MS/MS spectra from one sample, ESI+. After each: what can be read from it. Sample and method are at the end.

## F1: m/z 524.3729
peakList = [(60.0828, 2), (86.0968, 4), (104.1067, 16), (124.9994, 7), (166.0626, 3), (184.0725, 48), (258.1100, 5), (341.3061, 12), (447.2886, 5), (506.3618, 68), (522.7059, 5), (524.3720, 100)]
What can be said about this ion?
LPC 18:0, C26H54NO7P, [M+H]+; lysophosphatidylcholine by its class-specific fragments. Retention 2.3 min.
Peak assignments: 524.3720: C26H55NO7P+ (precursor); 506.3618: C26H53NO6P+ (loss of H2O); 447.2886: C23H44O6P+ (loss of C3H11NO); 341.3061: C21H41O3+ (loss of C5H14NO4P); 258.1100: C8H21NO6P+; 184.0725: C5H15NO4P+; 166.0626: C5H13NO3P+; 124.9994: C2H6O4P+; 104.1067: C5H14NO+; 86.0968: C5H12N+

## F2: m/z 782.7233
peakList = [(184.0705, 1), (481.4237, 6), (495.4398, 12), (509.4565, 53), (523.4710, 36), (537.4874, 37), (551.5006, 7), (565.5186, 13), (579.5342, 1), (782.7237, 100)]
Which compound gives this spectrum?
triacylglycerol; TG 45:0; C48H92O6; [M+NH4]+. Retention 10.2 min.
Peak assignments: 782.7237: C48H96NO6+ (precursor); 565.5186: C36H69O4+; 551.5006: C35H67O4+; 537.4874: C34H65O4+; 523.4710: C33H63O4+; 509.4565: C32H61O4+; 495.4398: C31H59O4+; 481.4237: C30H57O4+

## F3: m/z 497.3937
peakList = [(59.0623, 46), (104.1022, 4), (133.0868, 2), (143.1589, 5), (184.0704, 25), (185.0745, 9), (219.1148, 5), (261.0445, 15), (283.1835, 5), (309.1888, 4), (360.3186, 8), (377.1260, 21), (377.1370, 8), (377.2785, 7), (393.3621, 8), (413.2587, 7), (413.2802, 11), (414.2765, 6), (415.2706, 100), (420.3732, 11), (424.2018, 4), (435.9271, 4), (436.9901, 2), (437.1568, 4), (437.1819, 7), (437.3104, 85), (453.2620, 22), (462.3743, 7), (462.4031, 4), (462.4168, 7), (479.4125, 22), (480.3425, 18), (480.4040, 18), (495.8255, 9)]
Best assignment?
Unknown. Retention 4.0 min.

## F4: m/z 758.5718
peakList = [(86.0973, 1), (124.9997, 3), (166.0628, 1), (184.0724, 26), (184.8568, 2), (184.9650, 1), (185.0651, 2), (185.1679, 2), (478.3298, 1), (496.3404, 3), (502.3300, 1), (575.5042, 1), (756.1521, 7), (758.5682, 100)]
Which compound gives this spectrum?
Fragments are those of a phosphatidylcholine. Mass fits PC 34:2, C42H80NO8P, as [M+H]+. Retention 6.1 min.
Peak assignments: 758.5682: C42H81NO8P+ (precursor); 496.3404: C24H51NO7P+; 184.0724: C5H15NO4P+; 124.9997: C2H6O4P+; 86.0973: C5H12N+

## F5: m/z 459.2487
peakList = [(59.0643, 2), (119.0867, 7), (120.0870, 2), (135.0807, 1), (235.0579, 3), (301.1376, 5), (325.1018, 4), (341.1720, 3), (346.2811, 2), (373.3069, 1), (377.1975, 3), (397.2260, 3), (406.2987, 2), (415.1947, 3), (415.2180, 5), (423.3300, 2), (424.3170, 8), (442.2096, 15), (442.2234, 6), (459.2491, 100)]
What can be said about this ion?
No annotation. Retention 0.6 min.

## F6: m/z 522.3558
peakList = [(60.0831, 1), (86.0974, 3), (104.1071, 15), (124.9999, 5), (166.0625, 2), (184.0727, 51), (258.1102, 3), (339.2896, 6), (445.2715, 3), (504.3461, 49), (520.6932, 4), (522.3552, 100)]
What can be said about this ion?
lysophosphatidylcholine; LPC 18:1; C26H52NO7P; [M+H]+. Retention 1.7 min.
Peak assignments: 522.3552: C26H53NO7P+ (precursor); 504.3461: C26H51NO6P+ (loss of H2O); 445.2715: C23H42O6P+ (loss of C3H11NO); 339.2896: C21H39O3+ (loss of C5H14NO4P); 258.1102: C8H21NO6P+; 184.0727: C5H15NO4P+; 166.0625: C5H13NO3P+; 124.9999: C2H6O4P+; 104.1071: C5H14NO+; 86.0974: C5H12N+

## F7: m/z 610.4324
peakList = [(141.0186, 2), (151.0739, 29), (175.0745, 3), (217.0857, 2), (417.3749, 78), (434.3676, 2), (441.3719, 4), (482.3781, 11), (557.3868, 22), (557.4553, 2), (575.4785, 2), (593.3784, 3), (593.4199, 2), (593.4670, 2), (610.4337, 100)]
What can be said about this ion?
Not annotated. Retention 3.1 min.

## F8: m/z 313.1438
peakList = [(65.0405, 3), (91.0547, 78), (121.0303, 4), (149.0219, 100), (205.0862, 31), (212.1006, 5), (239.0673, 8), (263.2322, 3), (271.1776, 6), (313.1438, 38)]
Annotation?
Unassigned. Retention 2.8 min.

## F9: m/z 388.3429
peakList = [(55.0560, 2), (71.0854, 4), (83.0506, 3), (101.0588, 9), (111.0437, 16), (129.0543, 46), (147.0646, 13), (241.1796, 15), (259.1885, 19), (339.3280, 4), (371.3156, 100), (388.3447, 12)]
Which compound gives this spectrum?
Ion formula C22H46NO4+; adduct and structure open. Retention 4.2 min.
Peak assignments: 388.3447: C22H46NO4+ (precursor); 371.3156: C22H43O4+ (loss of NH3); 259.1885: C14H27O4+ (loss of C8H19N); 147.0646: C6H11O4+; 129.0543: C6H9O3+; 111.0437: C6H7O2+; 101.0588: C5H9O2+

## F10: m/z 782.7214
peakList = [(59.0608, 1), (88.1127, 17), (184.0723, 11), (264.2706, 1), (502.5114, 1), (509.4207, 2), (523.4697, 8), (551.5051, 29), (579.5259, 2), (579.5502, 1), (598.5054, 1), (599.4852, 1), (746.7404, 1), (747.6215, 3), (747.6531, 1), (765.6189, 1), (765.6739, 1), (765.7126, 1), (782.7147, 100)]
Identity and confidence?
Unknown. Retention 9.5 min.

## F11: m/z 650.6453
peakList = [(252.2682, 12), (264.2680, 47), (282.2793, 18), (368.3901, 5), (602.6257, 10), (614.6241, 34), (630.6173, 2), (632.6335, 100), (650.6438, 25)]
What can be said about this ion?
Head-group and chain ions give ceramide: Cer 18:1;O2/24:0, C42H83NO3, [M+H]+. Retention 8.9 min.
Peak assignments: 650.6438: C42H84NO3+ (precursor); 632.6335: C42H82NO2+ (loss of H2O); 614.6241: C42H80NO+ (loss of 2 H2O); 602.6257: C41H80NO+ (loss of CH4O2); 368.3901: C24H50NO+; 282.2793: C18H36NO+; 264.2680: C18H34N+; 252.2682: C17H34N+

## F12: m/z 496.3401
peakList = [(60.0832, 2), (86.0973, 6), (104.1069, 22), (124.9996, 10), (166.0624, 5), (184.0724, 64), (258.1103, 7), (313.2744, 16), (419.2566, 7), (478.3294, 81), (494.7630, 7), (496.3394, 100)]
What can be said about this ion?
Lipid: LPC 16:0 (C24H50NO7P, [M+H]+). Retention 1.6 min.
Peak assignments: 496.3394: C24H51NO7P+ (precursor); 478.3294: C24H49NO6P+ (loss of H2O); 419.2566: C21H40O6P+ (loss of C3H11NO); 313.2744: C19H37O3+ (loss of C5H14NO4P); 184.0724: C5H15NO4P+; 166.0624: C5H13NO3P+; 124.9996: C2H6O4P+; 104.1069: C5H14NO+; 86.0973: C5H12N+

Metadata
Method: QTOF positive mode
Run type: pooled QC
Dataset: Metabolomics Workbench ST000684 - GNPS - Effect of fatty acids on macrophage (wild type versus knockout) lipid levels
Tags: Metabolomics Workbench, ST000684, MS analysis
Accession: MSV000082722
